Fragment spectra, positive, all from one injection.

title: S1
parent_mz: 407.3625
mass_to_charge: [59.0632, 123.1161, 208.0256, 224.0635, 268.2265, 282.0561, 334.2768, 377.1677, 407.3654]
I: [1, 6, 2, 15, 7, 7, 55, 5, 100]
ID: Unknown. RT = 97 s

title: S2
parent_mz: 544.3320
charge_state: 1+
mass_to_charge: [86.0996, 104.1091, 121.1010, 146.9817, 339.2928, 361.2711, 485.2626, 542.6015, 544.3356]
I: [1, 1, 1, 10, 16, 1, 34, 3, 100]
annotation: [null, null, null, "C2H5NaO4P+", "C24H37N+•", "C21H38NaO3+", "C23H43NaO7P+ (loss of C3H9N)", null, "precursor"]
ID: C26H52NNaO7P+; most likely C26H52NO7P as [M+Na]+. No structure assigned. Likely class: Glycerophospholipids. (p = 0.98). RT = 98 s

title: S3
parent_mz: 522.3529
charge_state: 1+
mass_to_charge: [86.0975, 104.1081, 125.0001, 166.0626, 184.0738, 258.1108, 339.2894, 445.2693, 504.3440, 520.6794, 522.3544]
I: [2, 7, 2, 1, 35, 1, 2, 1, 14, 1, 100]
annotation: ["C5H12N+", null, "C2H6O4P+", null, "C5H15NO4P+", null, "C21H39O3+", null, "C26H51NO6P+ (loss of H2O)", null, "precursor"]
ID: [M+H]+ of LPC 18:1, C26H52NO7P (rule-based lipid annotation). RT = 106 s

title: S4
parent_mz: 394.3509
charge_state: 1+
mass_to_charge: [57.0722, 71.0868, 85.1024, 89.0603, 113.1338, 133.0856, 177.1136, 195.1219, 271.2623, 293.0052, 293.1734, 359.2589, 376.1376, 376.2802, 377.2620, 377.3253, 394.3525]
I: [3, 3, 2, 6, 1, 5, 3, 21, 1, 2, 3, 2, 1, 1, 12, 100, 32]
annotation: [null, null, null, null, null, null, null, "C8H19O5+", null, null, null, null, null, null, null, "C21H45O5+ (loss of NH3)", "precursor"]
ID: C21H48NO5+; most likely C21H44O5 as [M+NH4]+. No structure assigned. Likely class: Organooxygen compounds. (p = 0.90). RT = 107 s.
Candidates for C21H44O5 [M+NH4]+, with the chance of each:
2-[2-[2-(2-tridecoxyethoxy)ethoxy]ethoxy]ethanol, CCCCCCCCCCCCCOCCOCCOCCOCCO, p=25%
2-[2-[2-[2-(11-methyldodecoxy)ethoxy]ethoxy]ethoxy]ethanol, CC(C)CCCCCCCCCCOCCOCCOCCOCCO, p=3%
other, p=72%

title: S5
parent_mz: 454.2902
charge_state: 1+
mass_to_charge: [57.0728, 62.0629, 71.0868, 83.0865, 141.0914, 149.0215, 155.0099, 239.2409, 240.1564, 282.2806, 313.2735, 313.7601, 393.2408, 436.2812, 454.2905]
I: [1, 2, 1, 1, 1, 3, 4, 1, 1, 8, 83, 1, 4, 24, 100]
annotation: [null, null, null, null, null, null, "C3H8O5P+", null, null, "C18H36NO+", "C19H37O3+", null, "C19H38O6P+ (loss of C2H7NO)", "C21H43NO6P+ (loss of H2O)", "precursor"]
ID: Lipid: LPE 16:0 (C21H44NO7P, [M+H]+). RT = 108 s

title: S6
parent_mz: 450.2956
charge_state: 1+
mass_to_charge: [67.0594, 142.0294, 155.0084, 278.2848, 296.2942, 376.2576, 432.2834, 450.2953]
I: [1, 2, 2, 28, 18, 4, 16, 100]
annotation: [null, null, null, "C19H36N+", "C19H38NO+", null, null, "precursor"]
ID: Ion formula C22H45NO6P+; adduct and structure open. Likely class: Glycerophospholipids. (p = 1.00). RT = 110 s

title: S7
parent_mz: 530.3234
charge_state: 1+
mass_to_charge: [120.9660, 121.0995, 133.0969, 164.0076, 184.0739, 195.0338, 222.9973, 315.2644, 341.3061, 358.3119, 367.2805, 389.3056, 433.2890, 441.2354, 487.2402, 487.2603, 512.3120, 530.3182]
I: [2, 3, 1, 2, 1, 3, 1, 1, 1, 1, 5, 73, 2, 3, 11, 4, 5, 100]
annotation: [null, null, null, null, null, null, null, null, null, null, null, "C25H41O3+", null, null, null, null, "C27H47NO6P+ (loss of H2O)", "precursor"]
ID: Fragments are those of a lysophosphatidylethanolamine. Mass fits LPE 22:4, C27H48NO7P, as [M+H]+. The chain is known only by its carbons and double bonds. RT = 111 s

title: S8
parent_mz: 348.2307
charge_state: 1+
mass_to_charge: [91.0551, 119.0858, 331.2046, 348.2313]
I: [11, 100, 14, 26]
annotation: ["C7H7+", "C9H11+", "C24H27O+ (loss of NH3)", "precursor"]
ID: C24H30NO+; most likely C24H26O as [M+NH4]+. No structure assigned. (p = 0.90). RT = 125 s.
Candidates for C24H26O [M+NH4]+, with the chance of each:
2,4-Bis(1-methyl-1-phenylethyl)phenol, CC(C)(c1ccccc1)c1ccc(O)c(C(C)(C)c2ccccc2)c1, p=18%
3,5-bis(2-phenylpropan-2-yl)phenol, CC(C)(c1ccccc1)c1cc(O)cc(C(C)(C)c2ccccc2)c1, p=3%
other, p=79%

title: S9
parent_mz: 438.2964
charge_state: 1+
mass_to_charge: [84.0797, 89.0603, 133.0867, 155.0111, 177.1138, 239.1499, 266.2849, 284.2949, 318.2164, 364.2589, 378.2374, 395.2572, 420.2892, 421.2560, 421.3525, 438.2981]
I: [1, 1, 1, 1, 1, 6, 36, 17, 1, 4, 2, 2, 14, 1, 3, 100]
annotation: [null, null, null, "C3H8O5P+", null, null, "C18H36N+", "C18H38NO+", null, "C18H39NO4P+ (loss of C3H6O2)", null, null, "C21H43NO5P+ (loss of H2O)", null, null, "precursor"]
ID: Tentative: LPE O-16:1 (C21H44NO6P, [M+H]+). RT = 128 s

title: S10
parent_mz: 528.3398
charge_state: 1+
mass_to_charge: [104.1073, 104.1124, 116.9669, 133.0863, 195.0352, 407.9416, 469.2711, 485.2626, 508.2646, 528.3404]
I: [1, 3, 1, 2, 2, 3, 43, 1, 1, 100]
annotation: [null, null, null, null, null, null, "C23H43NaO6P+ (loss of C3H9N)", null, null, "precursor"]
ID: Ion formula C26H52NNaO6P+; adduct and structure open. Likely class: Glycerophospholipids. (p = 0.95). RT = 129 s

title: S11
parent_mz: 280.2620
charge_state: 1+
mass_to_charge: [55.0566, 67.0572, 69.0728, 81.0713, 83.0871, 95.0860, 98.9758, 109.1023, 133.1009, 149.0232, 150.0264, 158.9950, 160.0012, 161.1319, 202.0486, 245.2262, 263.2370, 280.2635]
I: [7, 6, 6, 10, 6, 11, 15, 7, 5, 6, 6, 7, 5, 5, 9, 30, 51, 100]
annotation: [null, null, null, null, null, "C7H11+", null, null, "C10H13+", null, null, null, null, null, null, "C18H29+ (loss of H2O + NH3)", "C18H31O+ (loss of NH3)", "precursor"]
ID: Ion formula C18H34NO+; adduct and structure open. (p = 0.97). RT = 130 s

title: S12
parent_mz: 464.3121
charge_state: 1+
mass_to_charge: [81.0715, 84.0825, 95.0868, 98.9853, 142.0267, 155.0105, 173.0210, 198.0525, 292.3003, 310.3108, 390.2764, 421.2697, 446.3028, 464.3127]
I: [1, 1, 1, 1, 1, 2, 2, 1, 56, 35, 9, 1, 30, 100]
annotation: [null, null, null, null, null, null, null, null, "C20H38N+", "C20H40NO+", "C20H41NO4P+ (loss of C3H6O2)", null, "C23H45NO5P+ (loss of H2O)", "precursor"]
ID: Ion formula C23H47NO6P+; adduct and structure open. Likely class: Glycerophospholipids. (p = 1.00). RT = 132 s

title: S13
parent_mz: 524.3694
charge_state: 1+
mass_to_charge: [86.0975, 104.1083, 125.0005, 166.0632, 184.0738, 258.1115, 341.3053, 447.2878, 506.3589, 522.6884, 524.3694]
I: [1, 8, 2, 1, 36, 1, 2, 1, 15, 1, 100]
annotation: [null, null, "C2H6O4P+", null, "C5H15NO4P+", null, "C21H41O3+", null, "C26H53NO6P+ (loss of H2O)", null, "precursor"]
ID: [M+H]+ of LPC 18:0, C26H54NO7P (rule-based lipid annotation). RT = 146 s

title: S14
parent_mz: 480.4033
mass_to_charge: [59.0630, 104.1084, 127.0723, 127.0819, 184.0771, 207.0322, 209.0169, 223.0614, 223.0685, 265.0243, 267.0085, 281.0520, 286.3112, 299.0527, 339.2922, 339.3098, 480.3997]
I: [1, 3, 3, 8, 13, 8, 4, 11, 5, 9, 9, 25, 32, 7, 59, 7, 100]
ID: No annotation. RT = 159 s

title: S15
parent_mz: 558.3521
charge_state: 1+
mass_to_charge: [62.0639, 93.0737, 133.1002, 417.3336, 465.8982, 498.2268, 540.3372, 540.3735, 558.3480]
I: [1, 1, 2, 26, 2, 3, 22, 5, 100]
annotation: [null, null, "C10H13+", "C27H45O3+", null, null, null, null, null]
ID: LPE 24:4, C29H52NO7P, [M+H]+; lysophosphatidylethanolamine by its class-specific fragments. RT = 159 s

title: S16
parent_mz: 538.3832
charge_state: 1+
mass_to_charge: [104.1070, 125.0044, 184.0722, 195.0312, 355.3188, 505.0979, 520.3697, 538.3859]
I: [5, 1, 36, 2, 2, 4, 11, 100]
annotation: ["C5H14NO+", null, "C5H15NO4P+", null, "C22H43O3+", null, null, "precursor"]
ID: Level 3: LPC 19:0 | C27H56NO7P | [M+H]+. RT = 161 s

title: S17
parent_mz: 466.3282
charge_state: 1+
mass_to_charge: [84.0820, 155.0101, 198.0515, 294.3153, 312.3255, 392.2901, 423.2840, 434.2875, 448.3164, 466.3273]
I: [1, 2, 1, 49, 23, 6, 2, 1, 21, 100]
annotation: [null, null, null, "C20H40N+", "C20H42NO+", "C20H43NO4P+ (loss of C3H6O2)", null, null, "C23H47NO5P+ (loss of H2O)", "precursor"]
ID: C23H49NO6P+; most likely C23H48NO6P as [M+H]+. No structure assigned. (p = 0.98). RT = 172 s

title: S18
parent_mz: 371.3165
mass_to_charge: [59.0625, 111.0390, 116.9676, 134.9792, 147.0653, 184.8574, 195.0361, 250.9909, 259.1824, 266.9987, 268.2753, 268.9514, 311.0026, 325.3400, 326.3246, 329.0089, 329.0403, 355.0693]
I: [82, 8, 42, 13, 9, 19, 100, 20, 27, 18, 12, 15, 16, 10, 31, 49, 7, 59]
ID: No annotation. RT = 182 s

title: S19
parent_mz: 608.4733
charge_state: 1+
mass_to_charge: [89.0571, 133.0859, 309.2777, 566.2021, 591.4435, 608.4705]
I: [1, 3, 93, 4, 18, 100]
annotation: [null, null, "C20H37O2+", null, "C32H63O9+ (loss of NH3)", "precursor"]
ID: C32H66NO9+; most likely C32H62O9 as [M+NH4]+. No structure assigned. Likely class: Fatty Acyls. (p = 1.00). RT = 183 s.
Candidates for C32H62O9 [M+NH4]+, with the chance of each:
CCCCCCCCC=CCCCCCCCC(=O)OCCOCCOCCOCCOCCOCCOCCO (in silico), p=16%
other, p=84%

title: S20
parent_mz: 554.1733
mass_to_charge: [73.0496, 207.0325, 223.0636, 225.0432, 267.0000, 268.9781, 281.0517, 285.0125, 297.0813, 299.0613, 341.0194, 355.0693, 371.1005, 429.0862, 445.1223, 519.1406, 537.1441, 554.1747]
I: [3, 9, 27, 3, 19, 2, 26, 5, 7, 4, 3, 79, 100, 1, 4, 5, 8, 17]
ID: Unassigned. RT = 186 s

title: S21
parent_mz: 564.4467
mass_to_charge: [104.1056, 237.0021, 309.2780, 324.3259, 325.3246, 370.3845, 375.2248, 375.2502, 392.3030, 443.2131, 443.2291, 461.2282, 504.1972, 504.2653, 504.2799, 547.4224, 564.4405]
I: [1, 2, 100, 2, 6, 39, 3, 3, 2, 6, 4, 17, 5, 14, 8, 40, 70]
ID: Unknown. RT = 188 s

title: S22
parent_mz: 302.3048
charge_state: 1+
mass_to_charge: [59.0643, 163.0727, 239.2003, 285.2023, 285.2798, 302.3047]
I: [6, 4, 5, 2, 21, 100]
annotation: [null, null, null, null, "C18H37O2+ (loss of NH3)", "precursor"]
ID: Ion formula C18H40NO2+; adduct and structure open. (p = 1.00). RT = 194 s.
Candidates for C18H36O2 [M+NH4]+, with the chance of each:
stearic acid, CCCCCCCCCCCCCCCCCC(=O)O, p=32%
other, p=68%

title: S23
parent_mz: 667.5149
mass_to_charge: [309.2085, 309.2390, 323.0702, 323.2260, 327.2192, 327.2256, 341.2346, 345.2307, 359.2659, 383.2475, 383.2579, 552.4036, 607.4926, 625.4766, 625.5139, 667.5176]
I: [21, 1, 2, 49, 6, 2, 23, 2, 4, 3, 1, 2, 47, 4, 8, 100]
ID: Unassigned. RT = 196 s

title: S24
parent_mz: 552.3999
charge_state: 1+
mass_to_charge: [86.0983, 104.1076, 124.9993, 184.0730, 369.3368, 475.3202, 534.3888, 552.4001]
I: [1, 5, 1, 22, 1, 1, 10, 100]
annotation: [null, "C5H14NO+", "C2H6O4P+", "C5H15NO4P+", "C23H45O3+", null, "C28H57NO6P+ (loss of H2O)", "precursor"]
ID: lysophosphatidylcholine; LPC 20:0; C28H58NO7P; [M+H]+. RT = 198 s

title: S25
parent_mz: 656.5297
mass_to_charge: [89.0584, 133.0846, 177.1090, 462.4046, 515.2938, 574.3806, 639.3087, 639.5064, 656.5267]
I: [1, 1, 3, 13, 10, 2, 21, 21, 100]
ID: Not annotated. RT = 201 s

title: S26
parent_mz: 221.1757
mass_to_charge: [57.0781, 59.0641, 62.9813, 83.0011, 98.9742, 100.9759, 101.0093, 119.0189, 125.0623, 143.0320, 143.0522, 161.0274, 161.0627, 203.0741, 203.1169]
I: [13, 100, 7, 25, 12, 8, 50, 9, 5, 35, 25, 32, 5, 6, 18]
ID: Unknown. RT = 202 s

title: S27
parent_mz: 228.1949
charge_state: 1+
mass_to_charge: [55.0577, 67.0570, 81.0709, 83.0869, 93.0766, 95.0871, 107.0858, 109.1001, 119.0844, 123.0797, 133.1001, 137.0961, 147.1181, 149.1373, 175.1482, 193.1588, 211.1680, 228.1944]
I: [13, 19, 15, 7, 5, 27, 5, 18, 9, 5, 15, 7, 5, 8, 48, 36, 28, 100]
annotation: [null, null, "C6H9+", null, null, null, "C8H11+", "C8H13+", null, "C8H11O+", "C10H13+ (loss of C3H13NO2)", null, null, null, "C13H19+ (loss of 2 H2O + NH3)", "C13H21O+ (loss of H2O + NH3)", "C13H23O2+ (loss of NH3)", "precursor"]
ID: Ion formula C13H26NO2+; adduct and structure open. Likely class: Fatty Acyls. (p = 1.00). RT = 202 s

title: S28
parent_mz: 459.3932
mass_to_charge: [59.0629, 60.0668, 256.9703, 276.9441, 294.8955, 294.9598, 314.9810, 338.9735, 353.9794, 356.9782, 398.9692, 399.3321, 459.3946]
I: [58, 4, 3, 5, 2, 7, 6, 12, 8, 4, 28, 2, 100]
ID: Unknown. RT = 210 s

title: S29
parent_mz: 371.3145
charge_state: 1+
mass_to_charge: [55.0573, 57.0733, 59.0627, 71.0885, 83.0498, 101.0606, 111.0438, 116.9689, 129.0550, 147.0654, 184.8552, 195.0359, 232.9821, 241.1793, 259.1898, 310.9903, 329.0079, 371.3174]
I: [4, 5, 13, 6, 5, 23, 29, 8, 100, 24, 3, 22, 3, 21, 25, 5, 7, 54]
annotation: [null, null, null, null, "C5H7O+", "C5H9O2+", "C6H7O2+", null, "C6H9O3+", "C6H11O4+", null, null, null, "C14H25O3+", "C14H27O4+", null, null, "precursor"]
ID: C22H43O4+; most likely C22H42O4 as [M+H]+. No structure assigned. Likely class: Fatty Acyls. (p = 0.97). RT = 212 s.
Candidates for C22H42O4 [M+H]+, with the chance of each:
Di(2-ethylhexyl) adipate, CCCCC(CC)COC(=O)CCCCC(=O)OCC(CC)CCCC, p=30%
Dioctyl adipate, CCCCCCCCOC(=O)CCCCC(=O)OCCCCCCCC, p=12%
bis(6-methylheptyl) hexanedioate, CC(C)CCCCCOC(=O)CCCCC(=O)OCCCCCC(C)C, p=4%
other, p=54%

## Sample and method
Source: Mus musculus
Genotype: db/m control
Health: control
Material: Sciatic Nerve
Method: positive ion mode
Project: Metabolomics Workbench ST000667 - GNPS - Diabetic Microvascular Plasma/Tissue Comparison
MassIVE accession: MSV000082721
